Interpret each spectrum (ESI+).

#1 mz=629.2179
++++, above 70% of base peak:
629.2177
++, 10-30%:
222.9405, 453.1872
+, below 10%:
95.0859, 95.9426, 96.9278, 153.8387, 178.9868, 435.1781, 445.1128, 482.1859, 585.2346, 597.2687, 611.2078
Best formula C33H39BrF2N2O3 as [M+H]+; not identified further. It comes off at 59 s.
Fragment ions: m/z 629.2177 C33H40BrF2N2O3+ (precursor); m/z 611.2078 C33H38BrF2N2O2+; m/z 482.1859 C28H34BrFN+; m/z 453.1872 C23H36BrNO3+•; m/z 445.1128 C22H26BrN2O3+; m/z 435.1781 C27H25F2O3+; m/z 178.9868 C6H9BrF+; m/z 96.9278 H2BrO+; m/z 95.0859 C7H11+

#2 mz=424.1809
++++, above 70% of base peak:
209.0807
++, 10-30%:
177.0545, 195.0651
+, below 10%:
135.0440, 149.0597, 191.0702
C17H30NO11+; most likely C17H26O11 as [M+NH4]+. No structure assigned. Class: Prenol lipids. It comes off at 61 s.
Candidates for C17H26O11 [M+NH4]+, with the chance of each: Ipolamiide, COC(=O)C1=COC(OC2OC(CO)C(O)C(O)C2O)C2C(C)(O)CCC12O (29%); 5,9-epi-penstemoside, COC(=O)C1=COC(OC2OC(CO)C(O)C(O)C2O)C2C(C)CC(O)C12O (6%); Shanzhiside methyl ester, COC(=O)C1=COC(OC2OC(CO)C(O)C(O)C2O)C2C1C(O)CC2(C)O (6%); other (59%)
Fragment ions: m/z 209.0807 C11H13O4+; m/z 195.0651 C10H11O4+; m/z 177.0545 C10H9O3+; m/z 149.0597 C9H9O2+

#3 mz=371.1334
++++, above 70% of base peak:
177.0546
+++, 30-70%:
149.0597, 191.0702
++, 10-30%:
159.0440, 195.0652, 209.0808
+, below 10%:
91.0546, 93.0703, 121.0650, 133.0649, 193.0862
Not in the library, but it fragments like Dehydrologanin (COC(=O)C1=COC(OC2OC(CO)C(O)C(O)C2O)C2C(C)C(=O)CC12) offset by -18.0106 = -H2O. That gives C17H23O9+. Reads as water lost: an anhydro form, or an in-source dehydration ion of the same compound. The link is tentative. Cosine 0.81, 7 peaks. It comes off at 62 s.
Fragment ions: m/z 209.0808 C11H13O4+; m/z 195.0652 C10H11O4+; m/z 191.0702 C11H11O3+; m/z 177.0546 C10H9O3+; m/z 159.0440 C10H7O2+; m/z 149.0597 C9H9O2+; m/z 133.0649 C9H9O+; m/z 121.0650 C8H9O+; m/z 91.0546 C7H7+

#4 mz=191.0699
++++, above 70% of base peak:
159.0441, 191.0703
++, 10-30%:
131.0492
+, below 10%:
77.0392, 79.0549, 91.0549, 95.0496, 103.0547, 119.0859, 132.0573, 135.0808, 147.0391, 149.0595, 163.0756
Level 3: related to the [M+H-H2O]+ ion of IsoFerulic acid, COc1ccc(C=CC(=O)O)cc1O, with +CH2 (+14.0157 Da). Ion formula C11H11O3+. The link is tentative. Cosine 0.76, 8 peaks. Possibly an in-source product of scan 3. It comes off at 63 s.
Fragment ions: m/z 191.0703 C11H11O3+ (precursor); m/z 163.0756 C10H11O2+; m/z 159.0441 C10H7O2+; m/z 149.0595 C9H9O2+; m/z 135.0808 C9H11O+; m/z 131.0492 C9H7O+; m/z 119.0859 C9H11+; m/z 103.0547 C8H7+

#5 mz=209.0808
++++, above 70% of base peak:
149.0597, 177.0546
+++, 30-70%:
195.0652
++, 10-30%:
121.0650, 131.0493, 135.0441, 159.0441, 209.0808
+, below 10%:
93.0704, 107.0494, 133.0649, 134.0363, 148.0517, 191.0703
Composition C11H13O4+; not identified further. May be an in-source fragment. It comes off at 63 s.
Fragment ions: m/z 209.0808 C11H13O4+ (precursor); m/z 195.0652 C10H11O4+; m/z 191.0703 C11H11O3+; m/z 177.0546 C10H9O3+; m/z 159.0441 C10H7O2+; m/z 149.0597 C9H9O2+; m/z 135.0441 C8H7O2+; m/z 133.0649 C9H9O+; m/z 131.0493 C9H7O+; m/z 121.0650 C8H9O+; m/z 107.0494 C7H7O+

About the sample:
Species: Stachytarpheta cayennensis
Instrument: Q Exactive
Material: plant
Latitude and longitude as deposited: 21.63 N, 158.05 W
Method: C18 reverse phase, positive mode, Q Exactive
Extract: methanol-water (4:1)
Dataset: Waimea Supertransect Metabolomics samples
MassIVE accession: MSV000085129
